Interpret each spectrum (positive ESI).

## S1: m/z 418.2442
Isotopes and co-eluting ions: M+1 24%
    80.9485(0.10)
    89.0602(0.34) C4H9O2+
    90.9772(0.15)
    96.9648(0.21)
    107.9675(0.06)
    111.0445(0.21) C6H7O2+
    121.1017(0.08)
    129.0549(0.45) C6H9O3+
    133.0862(0.16) C6H13O3+
    135.1172(0.19)
    136.1203(0.06)
    147.0654(0.29) C6H11O4+
    149.1173(0.06) C7H17O3+
    164.9209(0.07)
    171.1018(0.15) C9H15O3+
    183.1019(0.28) C10H15O3+
    201.1123(1.00) C10H17O4+
    231.1589(0.06)
    255.1590(0.06)
    329.1585(0.06)
    358.1496(0.08)
    401.2172(0.07)
Interpretation: Composition C20H36NO8+; not identified further. It comes off at 179 s. Energy setting: 27.5.

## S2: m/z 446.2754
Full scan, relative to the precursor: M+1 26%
    83.0861(0.40) C6H11+
    89.0603(0.14) C4H9O2+
    96.9624(0.21)
    96.9653(0.24)
    101.0600(0.20) C5H9O2+
    111.0444(0.31) C6H7O2+
    129.0549(1.00) C6H9O3+
    133.0862(0.29) C6H13O3+
    135.1169(0.16)
    147.0654(0.74) C6H11O4+
    171.1018(0.19) C9H15O3+
    183.1020(0.33) C10H15O3+
    201.1124(0.72) C10H17O4+
    211.1331(0.90) C12H19O3+
    229.1440(0.58) C12H21O4+
    283.1907(0.22) C16H27O4+ (loss of C6H13NO4)
    289.2005(0.15)
    313.2747(0.13) C19H37O3+ (loss of C3H3NO5)
    331.0999(0.13)
    337.2159(0.29)
    339.1814(0.18)
    429.2499(0.15) C22H37O8+ (loss of NH3)
Interpretation: Composition C22H40NO8+; not identified further. It comes off at 179 s. Energy setting: 27.5.

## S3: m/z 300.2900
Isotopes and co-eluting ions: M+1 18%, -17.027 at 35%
    57.0708(0.03) C4H9+
    58.0660(0.10) C3H8N+
    62.0608(0.01) C2H8NO+
    71.0862(0.03) C5H11+
    85.1018(0.02) C6H13+
    89.0603(0.08)
    95.0860(0.02) C7H11+
    96.9644(0.03)
    100.0761(0.01) C5H10NO+
    104.0710(0.15) C4H10NO2+ (loss of C14H28)
    109.1015(0.01) C8H13+ (loss of C10H25NO2)
    123.1171(0.01)
    133.0862(0.07)
    140.1436(0.01) C9H18N+ (loss of C9H20O2)
    149.1172(0.01)
    164.9208(0.11)
    177.1125(0.01)
    180.8948(0.03)
    247.1699(0.01)
    283.1747(0.01)
    283.2643(0.01) C18H35O2+ (loss of NH3)
    300.2900(1.00) precursor
Interpretation: Composition C18H38NO2+; not identified further. It comes off at 180 s. Energy setting: 27.5.

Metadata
Source: Homo sapiens
Instrument: Thermo Q Exactive Orbitrap
Material: adipose tissue
Clinical group: healthy
Extract: hexane phase (neutral lipids)
This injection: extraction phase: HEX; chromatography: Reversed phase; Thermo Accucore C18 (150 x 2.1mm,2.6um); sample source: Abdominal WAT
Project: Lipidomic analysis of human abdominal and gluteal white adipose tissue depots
